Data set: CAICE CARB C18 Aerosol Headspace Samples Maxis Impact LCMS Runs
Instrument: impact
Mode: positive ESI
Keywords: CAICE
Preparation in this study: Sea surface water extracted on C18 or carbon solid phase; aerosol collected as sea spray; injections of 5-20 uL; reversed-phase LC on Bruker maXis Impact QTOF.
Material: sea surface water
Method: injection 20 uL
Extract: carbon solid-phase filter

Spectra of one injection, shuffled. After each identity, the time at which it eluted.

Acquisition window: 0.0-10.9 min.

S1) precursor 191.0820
Strong (>25%): [131.0606 [C8H7N2+ (*Cc1nc2ccccc2[nH]1)]	173.0714 [C10H9N2O+ loss of H2O]	145.0759 [C9H9N2+ loss of CH2O2]]
Weak (<25%): [132.0654	146.0788	174.0742	191.0849	104.0487 [C7H6N+ loss of C3H5NO2]	62.9381	88.0255]
S2) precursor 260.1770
Strong (>25%): [243.1501 [C15H19N2O+ loss of NH3]	132.0680	215.1558 [C14H19N2+ loss of CH3NO]]
Weak (<25%): [260.1777 [C15H22N3O+ precursor]	145.0751 [C9H9N2+]	244.1520	131.0602 [C8H7N2+]	216.1579	133.0735	159.0926 [C10H11N2+]]
S3) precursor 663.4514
Strong (>25%): [495.2666 [C30H40O4P+]	439.2032 [C26H32O4P+]	551.3249 [C34H48O4P+]	607.3906 [C38H56O4P+ loss of C4H8]	496.2679]
Weak (<25%): [622.0328	663.4445	552.3337	383.1426 [C22H24O4P+]	608.3951]
S4) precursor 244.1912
Strong (>25%): [180.1741 [C12H22N+ loss of CH2O2 + H2O]	163.1481 [C12H19+ loss of CH7NO3]	181.1619]
Weak (<25%): [226.1829	121.1008 [C9H13+]	173.1340 [C13H17+ loss of H9NO3]	111.0786 [C7H11O+]	198.1860 [C12H24NO+ loss of CH2O2]	97.1007 [C7H13+]	156.1772]
S5) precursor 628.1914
Strong (>25%): [355.0716 [C8H19O15+]	223.0654	356.0717	299.0635	281.0529	267.0014	371.1031	285.0122]
Weak (<25%): [225.0468	357.0713]
S6) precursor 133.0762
Strong (>25%): [133.0758 [C8H9N2+ precursor]]
Weak (<25%): [92.0485 [C6H6N+ loss of C2H3N]	131.0586	93.0521	118.0525	96.8837	106.0661 [C7H8N+ loss of HCN]	127.8290	97.8550	108.8904]
S7) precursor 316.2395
Strong (>25%): [299.2113 [C19H27N2O+ loss of NH3]	316.2377 [C19H30N3O+ precursor]	271.2173 [C18H27N2+ loss of CH3NO]]
Weak (<25%): [300.2157	145.0756 [C9H9N2+]	132.0694	272.2230	131.0633	233.1503	301.2223]
S8) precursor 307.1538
Strong (>25%): [105.0332 [C7H5O+]	243.1036 [C15H15O3+ loss of C2H8O2]	215.1092 [C14H15O2+ loss of C3H8O3]	173.0617 [C11H9O2+]	169.1020 [C13H13+]	187.1125 [C13H15O+]	171.1195	197.0967 [C14H13O+]	143.0879]
Weak (<25%): [106.0350]
S9) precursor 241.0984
Strong (>25%): [226.0748	241.0971 [C14H13N2O2+ precursor]	198.0794	169.0773 [C11H9N2+ loss of C3H4O2]]
Weak (<25%): [227.0772	199.0924	170.0805	197.0687 [C12H9N2O+ loss of C2H4O]	171.0898	209.0647]
S10) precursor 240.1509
Strong (>25%): [106.0647 [C7H8N+ (*Nc1ccccc1C)]	116.0498 [C8H6N+]	133.0764 [C8H9N2+ (*C(N)=Nc1ccccc1C)]	240.1508 [C15H18N3+ precursor]	108.0800 [C7H10N+ (*Nc1ccccc1C)]	223.1244 [C15H15N2+ loss of NH3]]
Weak (<25%): [132.0670	134.0792	107.0714	93.0571]
S11) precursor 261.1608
Strong (>25%): [243.1492 [C15H19N2O+ loss of H2O]	215.1555 [C14H19N2+ loss of CH2O2]	133.0762 [C8H9N2+]	132.0674	145.0765 [C9H9N2+]	261.1618 [C15H21N2O2+ precursor]]
Weak (<25%): [244.1559	146.0814	159.0926 [C10H11N2+]	173.1065 [C11H13N2+ loss of C4H8O2]]

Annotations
S1 (191.0820): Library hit: Procodazole; C10H10N2O2; [M+H]+; O=C(O)CCc1nc2ccccc2[nH]1. Retention time: 0.8 min.
S2 (260.1770): Ion C15H22N3O+, likely [M+H]+ of C15H21N3O; structure open. Retention time: 3.0 min.
Candidates for C15H21N3O [M+H]+, with the chance of each: NC(=O)CCCCCCCc1nc2ccccc2[nH]1 (in silico) 0.18; other 0.82
S3 (663.4514): Composition C42H64O4P+; not identified further. Retention time: 8.8 min.
S4 (244.1912): Ion C13H26NO3+, likely [M+H]+ of C13H25NO3; structure open. Class: Fatty Acyls. Confidence 0.95. Retention time: 5.1 min.
Candidates for C13H25NO3 [M+H]+, with the chance of each: 13-amino-13-oxotridecanoic acid, NC(=O)CCCCCCCCCCCC(=O)O (in silico) 0.18; 12-(methylamino)-12-oxododecanoic acid, CNC(=O)CCCCCCCCCCC(=O)O 0.03; other 0.79
S5 (628.1914): Precursor ion composition C27H34NO16+; no structure assigned. Retention time: 9.8 min.
S6 (133.0762): Composition C8H9N2+; not identified further. Confidence 1.00. Retention time: 0.7 min.
S7 (316.2395): Ion C19H30N3O+, likely [M+H]+ of C19H29N3O; structure open. Confidence 0.95. Retention time: 4.2 min.
Candidates for C19H29N3O [M+H]+, with the chance of each: NC(=O)CCCCCCCCCCCc1nc2ccccc2[nH]1 (in silico) 0.21; other 0.79
S8 (307.1538): Composition C17H23O5+; not identified further. Retention time: 6.2 min.
S9 (241.0984): Ion C14H13N2O2+, likely [M+H]+ of C14H12N2O2; structure open. Retention time: 3.3 min.
Candidates for C14H12N2O2 [M+H]+, with the chance of each: 2-(1H-benzimidazol-2-yl)-6-methoxyphenol, COc1cccc(-c2nc3ccccc3[nH]2)c1O 0.22; 4-(1H-benzimidazol-2-yl)-2-methoxyphenol, COc1cc(-c2nc3ccccc3[nH]2)ccc1O 0.12; other 0.66
S10 (240.1509): C15H17N3, seen as [M+H]+. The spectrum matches Ditolylguanidine, Cc1ccccc1N=C(N)Nc1ccccc1C (MSI level 2). Retention time: 3.5 min.
S11 (261.1608): Ion C15H21N2O2+, likely [M+H]+ of C15H20N2O2; structure open. Retention time: 3.4 min.
Candidates for C15H20N2O2 [M+H]+, with the chance of each: O=C(O)CCCCCCCc1nc2ccccc2[nH]1 (in silico) 0.21; other 0.79
